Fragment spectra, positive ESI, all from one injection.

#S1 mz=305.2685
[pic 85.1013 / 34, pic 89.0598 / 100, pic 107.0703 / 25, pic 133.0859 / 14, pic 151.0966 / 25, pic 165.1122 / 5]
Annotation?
The ion is C17H37O4+. Observed at 10.7 min.
Assigned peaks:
165.1122 C7H17O4+
151.0966 C6H15O4+
107.0703 C4H11O3+
85.1013 C6H13+

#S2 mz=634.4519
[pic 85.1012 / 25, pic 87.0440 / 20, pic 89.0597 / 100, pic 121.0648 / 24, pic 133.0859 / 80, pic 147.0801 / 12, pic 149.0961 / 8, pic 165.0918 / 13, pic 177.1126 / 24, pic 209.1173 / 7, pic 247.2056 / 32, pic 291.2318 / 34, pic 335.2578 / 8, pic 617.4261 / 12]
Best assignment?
Nonoxynol-9, C33H60O10, [M+NH4]+, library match (level 2). SMILES CCCCCCCCCc1ccc(OCCOCCOCCOCCOCCOCCOCCOCCOCCO)cc1. Observed at 10.7 min.
Assigned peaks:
617.4261 C33H61O10+
335.2578 C21H35O3+ from *CCOCCOCCOc1ccc(CCCCCCCCC)cc1
291.2318 C19H31O2+ from *CCOCCOc1ccc(CCCCCCCCC)cc1
247.2056 C17H27O+ from *CCOc1ccc(CCCCCCCCC)cc1
209.1173 C12H17O3+
177.1126 C8H17O4+ from *CCOCCOCCOCCO
165.0918 C10H13O2+
149.0961 C10H13O+
147.0801 C10H11O+
133.0859 C6H13O3+ from *CCOCCOCCO
121.0648 C8H9O+
89.0597 C4H9O2+ from *CCOCCO
87.0440 C4H7O2+
85.1012 C6H13+ from *CCCCCC

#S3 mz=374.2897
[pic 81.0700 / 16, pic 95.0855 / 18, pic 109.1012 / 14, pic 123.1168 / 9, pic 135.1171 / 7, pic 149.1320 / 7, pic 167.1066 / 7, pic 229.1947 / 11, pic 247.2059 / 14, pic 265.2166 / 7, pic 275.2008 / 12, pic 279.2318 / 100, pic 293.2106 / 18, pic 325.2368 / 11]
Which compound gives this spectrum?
The ion is C20H40NO5+. Observed at 10.7 min.
Assigned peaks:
325.2368 C19H33O4+
293.2106 C18H29O3+
279.2318 C18H31O2+
275.2008 C18H27O2+
265.2166 C17H29O2+
247.2059 C17H27O+
229.1947 C17H25+
167.1066 C10H15O2+
149.1320 C11H17+
135.1171 C10H15+
123.1168 C9H15+
109.1012 C8H13+
95.0855 C7H11+
81.0700 C6H9+

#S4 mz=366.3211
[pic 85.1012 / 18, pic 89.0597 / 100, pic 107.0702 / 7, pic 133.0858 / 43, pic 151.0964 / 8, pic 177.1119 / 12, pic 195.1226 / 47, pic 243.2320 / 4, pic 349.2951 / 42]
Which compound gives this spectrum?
Likely formula C19H40O5 ([M+NH4]+, ion C19H44NO5+). Observed at 10.7 min.
Possible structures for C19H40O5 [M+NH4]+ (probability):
2-[2-[2-(2-undecoxyethoxy)ethoxy]ethoxy]ethanol, CCCCCCCCCCCOCCOCCOCCOCCO, p=0.49
other, p=0.51
Assigned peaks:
349.2951 C19H41O5+
195.1226 C8H19O5+
151.0964 C6H15O4+
107.0702 C4H11O3+
85.1012 C6H13+

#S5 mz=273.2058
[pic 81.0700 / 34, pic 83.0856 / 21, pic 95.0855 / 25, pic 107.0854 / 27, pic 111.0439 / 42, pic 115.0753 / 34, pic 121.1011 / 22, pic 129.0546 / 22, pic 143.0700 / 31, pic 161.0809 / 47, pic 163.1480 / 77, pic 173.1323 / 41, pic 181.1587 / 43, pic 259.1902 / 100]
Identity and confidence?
Likely formula C15H28O4 ([M+H]+, ion C15H29O4+). Likely class: Fatty Acyls. Observed at 10.7 min.
Possible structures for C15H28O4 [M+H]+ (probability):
Dimethyl brassylate, COC(=O)CCCCCCCCCCCC(=O)OC, p=0.15
other, p=0.85
Assigned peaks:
259.1902 C14H27O4+
181.1587 C12H21O+
173.1323 C13H17+
163.1480 C12H19+
161.0809 C7H13O4+
143.0700 C7H11O3+
129.0546 C6H9O3+
121.1011 C9H13+
115.0753 C6H11O2+
111.0439 C6H7O2+
107.0854 C8H11+
95.0855 C7H11+
83.0856 C6H11+
81.0700 C6H9+

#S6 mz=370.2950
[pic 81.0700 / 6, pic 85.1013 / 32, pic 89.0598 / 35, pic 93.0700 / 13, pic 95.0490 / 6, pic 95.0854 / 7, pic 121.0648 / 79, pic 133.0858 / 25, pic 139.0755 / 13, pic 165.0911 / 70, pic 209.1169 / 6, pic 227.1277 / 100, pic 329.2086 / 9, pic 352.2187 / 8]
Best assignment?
Likely formula C21H36O4 ([M+NH4]+, ion C21H40NO4+). Observed at 10.8 min.
Possible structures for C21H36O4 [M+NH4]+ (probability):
CCCCCCC(C)(C)c1ccc(OCCOCCOCCO)cc1, p=0.29
other, p=0.71
Assigned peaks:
227.1277 C12H19O4+
165.0911 C10H13O2+
139.0755 C8H11O2+
121.0648 C8H9O+
95.0854 C7H11+
95.0490 C6H7O+
93.0700 C7H9+
85.1013 C6H13+
81.0700 C6H9+

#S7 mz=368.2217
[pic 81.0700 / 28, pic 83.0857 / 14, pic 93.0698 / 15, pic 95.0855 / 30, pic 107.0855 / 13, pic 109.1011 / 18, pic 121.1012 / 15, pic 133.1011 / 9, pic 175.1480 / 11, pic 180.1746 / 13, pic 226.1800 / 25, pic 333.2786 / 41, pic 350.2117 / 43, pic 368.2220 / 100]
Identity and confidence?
The ion is C23H30NO3+. Observed at 10.8 min.
Assigned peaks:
368.2220 C23H30NO3+ precursor
350.2117 C23H28NO2+
226.1800 C13H24NO2+
180.1746 C12H22N+
175.1480 C13H19+
133.1011 C10H13+
121.1012 C9H13+
109.1011 C8H13+
107.0855 C8H11+
95.0855 C7H11+
93.0698 C7H9+
83.0857 C6H11+
81.0700 C6H9+

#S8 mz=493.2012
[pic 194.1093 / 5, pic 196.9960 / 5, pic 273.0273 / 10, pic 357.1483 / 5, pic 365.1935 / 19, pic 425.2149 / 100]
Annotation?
No annotation. Observed at 10.8 min.

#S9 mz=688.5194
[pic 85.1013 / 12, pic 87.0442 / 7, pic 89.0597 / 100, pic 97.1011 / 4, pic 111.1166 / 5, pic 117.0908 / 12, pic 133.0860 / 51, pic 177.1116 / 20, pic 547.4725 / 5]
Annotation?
Likely formula C34H70O12 ([M+NH4]+, ion C34H74NO12+). Likely class: Organooxygen compounds. Observed at 10.8 min.
Possible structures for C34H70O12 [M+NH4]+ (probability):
CCCCCCCCCCCCOCCOCCOCCOCCOCCOCCOCCOCCOCCOCCOCCO, p=0.46
CCCCCCCCCCOCC(C)OCC(C)OCCOCCOCCOCCOCCOCCOCCOCCOCCO (in silico), p=0.06
other, p=0.48
Assigned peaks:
177.1116 C8H17O4+
133.0860 C6H13O3+
117.0908 C6H13O2+
111.1166 C8H15+
97.1011 C7H13+
89.0597 C4H9O2+
87.0442 C4H7O2+
85.1013 C6H13+

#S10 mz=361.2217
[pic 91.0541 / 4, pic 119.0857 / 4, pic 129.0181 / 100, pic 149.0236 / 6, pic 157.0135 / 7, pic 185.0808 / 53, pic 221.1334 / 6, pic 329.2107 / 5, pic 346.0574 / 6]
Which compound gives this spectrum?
[M+H]+ of C18H32O7: Tributyl citrate, CCCCOC(=O)CC(O)(CC(=O)OCCCC)C(=O)OCCCC, or an isomer much like it. Observed at 10.8 min.
Possible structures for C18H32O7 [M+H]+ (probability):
Tributyl citrate, CCCCOC(=O)CC(O)(CC(=O)OCCCC)C(=O)OCCCC, p=0.28
tris(2-methylpropyl) 2-hydroxypropane-1,2,3-tricarboxylate, CC(C)COC(=O)CC(O)(CC(=O)OCC(C)C)C(=O)OCC(C)C, p=0.04
other, p=0.68
Assigned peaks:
185.0808 C9H13O4+
157.0135 C6H5O5+
149.0236 C8H5O3+
129.0181 C5H5O4+
119.0857 C9H11+
91.0541 C7H7+

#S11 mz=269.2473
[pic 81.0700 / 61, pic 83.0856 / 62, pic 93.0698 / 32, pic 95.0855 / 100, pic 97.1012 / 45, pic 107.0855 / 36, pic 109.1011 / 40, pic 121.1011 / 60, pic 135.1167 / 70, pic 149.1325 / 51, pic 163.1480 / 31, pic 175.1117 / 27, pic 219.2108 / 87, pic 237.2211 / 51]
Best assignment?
The ion is C17H33O2+. Observed at 10.9 min.
Possible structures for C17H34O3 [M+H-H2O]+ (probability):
methyl 7-hydroxyhexadecanoate, CCCCCCCCCC(O)CCCCCC(=O)OC, p=0.07
methyl 10-hydroxyhexadecanoate, CCCCCCC(O)CCCCCCCCC(=O)OC, p=0.07
methyl 8-hydroxyhexadecanoate, CCCCCCCCC(O)CCCCCCC(=O)OC, p=0.06
methyl 6-hydroxyhexadecanoate, CCCCCCCCCCC(O)CCCCC(=O)OC, p=0.05
methyl 9-hydroxyhexadecanoate, CCCCCCCC(O)CCCCCCCC(=O)OC, p=0.03
other, p=0.72
Assigned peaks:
237.2211 C16H29O+
219.2108 C16H27+
135.1167 C10H15+
121.1011 C9H13+
109.1011 C8H13+
107.0855 C8H11+
97.1012 C7H13+
95.0855 C7H11+
93.0698 C7H9+
83.0856 C6H11+
81.0700 C6H9+

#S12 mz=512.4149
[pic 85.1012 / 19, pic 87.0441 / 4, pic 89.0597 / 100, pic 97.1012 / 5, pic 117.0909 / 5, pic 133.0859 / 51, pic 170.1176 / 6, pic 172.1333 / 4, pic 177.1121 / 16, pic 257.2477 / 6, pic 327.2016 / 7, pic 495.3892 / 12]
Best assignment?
The ion is C26H58NO8+. Observed at 10.9 min.
Assigned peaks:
495.3892 C26H55O8+
327.2016 C14H31O8+
257.2477 C16H33O2+
177.1121 C8H17O4+
172.1333 C9H18NO2+
170.1176 C9H16NO2+
133.0859 C6H13O3+
117.0909 C6H13O2+
97.1012 C7H13+
89.0597 C4H9O2+
87.0441 C4H7O2+
85.1012 C6H13+

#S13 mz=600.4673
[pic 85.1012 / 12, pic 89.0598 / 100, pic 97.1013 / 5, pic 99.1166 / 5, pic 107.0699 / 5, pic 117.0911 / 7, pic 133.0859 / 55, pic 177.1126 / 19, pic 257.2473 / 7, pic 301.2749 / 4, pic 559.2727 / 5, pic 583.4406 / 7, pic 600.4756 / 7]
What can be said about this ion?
Likely formula C30H62O10 ([M+NH4]+, ion C30H66NO10+). Observed at 10.9 min.
Possible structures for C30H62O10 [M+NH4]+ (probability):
CCCCCCCCCCOCC(C)OCC(C)OCCOCCOCCOCCOCCOCCOCCO, p=0.51
Polidocanol, CCCCCCCCCCCCOCCOCCOCCOCCOCCOCCOCCOCCOCCO, p=0.03
other, p=0.46
Assigned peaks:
583.4406 C30H63O10+
257.2473 C16H33O2+
177.1126 C8H17O4+
133.0859 C6H13O3+
117.0911 C6H13O2+
107.0699 C4H11O3+
99.1166 C7H15+
97.1013 C7H13+
89.0598 C4H9O2+
85.1012 C6H13+

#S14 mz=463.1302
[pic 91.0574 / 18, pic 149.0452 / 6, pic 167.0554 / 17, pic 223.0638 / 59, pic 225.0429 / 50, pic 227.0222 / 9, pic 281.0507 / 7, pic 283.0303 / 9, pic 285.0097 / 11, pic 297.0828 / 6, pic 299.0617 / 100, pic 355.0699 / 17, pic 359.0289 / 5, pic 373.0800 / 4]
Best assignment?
The ion is C23H22F3N2O3S+. Observed at 10.9 min.
Assigned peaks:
373.0800 C19H12F3N2O3+
359.0289 C17H9F2N2O3S+
355.0699 C19H10F3N2O2+
299.0617 C16H13NO3S+•
91.0574 C4H11S+

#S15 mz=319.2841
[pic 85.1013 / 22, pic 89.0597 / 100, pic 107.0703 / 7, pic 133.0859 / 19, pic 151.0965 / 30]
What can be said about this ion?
[M+H]+ of C18H38O4. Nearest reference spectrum Triethylene Glycol Monododecyl Ether, CCCCCCCCCCCCOCCOCCOCCO; the fit is partial, so an isomer is as likely. Chain isomers are possible. Observed at 10.9 min.
Assigned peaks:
151.0965 C6H15O4+
107.0703 C4H11O3+
85.1013 C6H13+

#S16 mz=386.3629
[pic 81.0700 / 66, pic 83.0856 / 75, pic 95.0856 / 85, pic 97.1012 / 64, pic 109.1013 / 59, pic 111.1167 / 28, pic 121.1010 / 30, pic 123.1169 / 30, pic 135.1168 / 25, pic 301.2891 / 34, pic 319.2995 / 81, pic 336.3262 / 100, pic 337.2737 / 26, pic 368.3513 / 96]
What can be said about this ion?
Likely formula C23H47NO3 ([M+H]+, ion C23H48NO3+). Likely class: Fatty Acyls. Observed at 11.0 min.
Assigned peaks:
368.3513 C23H46NO2+
336.3262 C22H42NO+
319.2995 C22H39O+
301.2891 C22H37+
135.1168 C10H15+
123.1169 C9H15+
121.1010 C9H13+
111.1167 C8H15+
109.1013 C8H13+
97.1012 C7H13+
95.0856 C7H11+
83.0856 C6H11+
81.0700 C6H9+

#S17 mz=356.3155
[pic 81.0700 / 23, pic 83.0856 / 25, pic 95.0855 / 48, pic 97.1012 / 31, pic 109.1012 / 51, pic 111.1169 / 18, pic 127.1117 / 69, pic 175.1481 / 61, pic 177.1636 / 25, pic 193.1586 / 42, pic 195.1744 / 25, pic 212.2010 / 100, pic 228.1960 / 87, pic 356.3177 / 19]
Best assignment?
The ion is C21H42NO3+. Observed at 11.1 min.
Assigned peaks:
356.3177 C21H42NO3+ precursor
228.1960 C13H26NO2+
212.2010 C13H26NO+
195.1744 C13H23O+
193.1586 C13H21O+
177.1636 C13H21+
175.1481 C13H19+
127.1117 C8H15O+
111.1169 C8H15+
109.1012 C8H13+
97.1012 C7H13+
95.0855 C7H11+
83.0856 C6H11+
81.0700 C6H9+

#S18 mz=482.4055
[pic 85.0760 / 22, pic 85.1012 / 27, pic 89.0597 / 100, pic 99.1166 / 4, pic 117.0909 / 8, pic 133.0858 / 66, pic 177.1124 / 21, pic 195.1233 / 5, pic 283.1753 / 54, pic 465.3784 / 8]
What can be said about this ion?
Likely formula C25H52O7 ([M+NH4]+, ion C25H56NO7+). Likely class: Organooxygen compounds. Observed at 11.1 min.
Possible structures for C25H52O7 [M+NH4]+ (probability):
CCCCCCCCCCCCCOCCOCCOCCOCCOCCOCCO, p=0.30
CC(C)CCCCCCCCCCOCCOCCOCCOCCOCCOCCO, p=0.09
other, p=0.61
Assigned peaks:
465.3784 C25H53O7+
283.1753 C12H27O7+
195.1233 C8H19O5+
117.0909 C6H13O2+
99.1166 C7H15+
85.1012 C6H13+

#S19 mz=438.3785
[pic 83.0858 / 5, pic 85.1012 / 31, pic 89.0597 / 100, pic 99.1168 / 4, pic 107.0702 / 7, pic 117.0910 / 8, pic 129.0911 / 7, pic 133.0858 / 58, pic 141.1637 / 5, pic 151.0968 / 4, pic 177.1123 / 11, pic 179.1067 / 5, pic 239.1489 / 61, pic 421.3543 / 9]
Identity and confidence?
Likely formula C23H48O6 ([M+NH4]+, ion C23H52NO6+). Likely class: Organooxygen compounds. Observed at 11.1 min.
Possible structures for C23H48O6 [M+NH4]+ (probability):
2-[2-[2-[2-(2-tridecoxyethoxy)ethoxy]ethoxy]ethoxy]ethanol, CCCCCCCCCCCCCOCCOCCOCCOCCOCCO, p=0.30
other, p=0.70
Assigned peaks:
239.1489 C10H23O6+
179.1067 C11H15O2+
151.0968 C6H15O4+
141.1637 C10H21+
129.0911 C7H13O2+
117.0910 C6H13O2+
107.0702 C4H11O3+
99.1168 C7H15+
85.1012 C6H13+
83.0858 C6H11+

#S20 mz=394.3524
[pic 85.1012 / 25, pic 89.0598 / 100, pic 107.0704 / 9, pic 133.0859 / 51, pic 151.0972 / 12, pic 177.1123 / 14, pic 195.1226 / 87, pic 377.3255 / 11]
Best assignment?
Likely formula C21H44O5 ([M+NH4]+, ion C21H48NO5+). Likely class: Organooxygen compounds. Observed at 11.1 min.
Possible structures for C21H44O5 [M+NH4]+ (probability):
2-[2-[2-(2-tridecoxyethoxy)ethoxy]ethoxy]ethanol, CCCCCCCCCCCCCOCCOCCOCCOCCO, p=0.13
2-[2-[2-(2-tridecan-7-yloxyethoxy)ethoxy]ethoxy]ethanol, CCCCCCC(CCCCCC)OCCOCCOCCOCCO, p=0.06
CCCCCCCCCCCC(C)OCCOCCOCCOCCO (in silico), p=0.04
other, p=0.77
Assigned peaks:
377.3255 C21H45O5+
195.1226 C8H19O5+
151.0972 C6H15O4+
107.0704 C4H11O3+
85.1012 C6H13+

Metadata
Source given for the study: environmental samples
Mass spectrometer: Q Exactive
Sample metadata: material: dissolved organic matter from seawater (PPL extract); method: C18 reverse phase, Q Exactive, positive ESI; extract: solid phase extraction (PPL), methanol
Title: Lab ETNP 2017 and 2018
Repository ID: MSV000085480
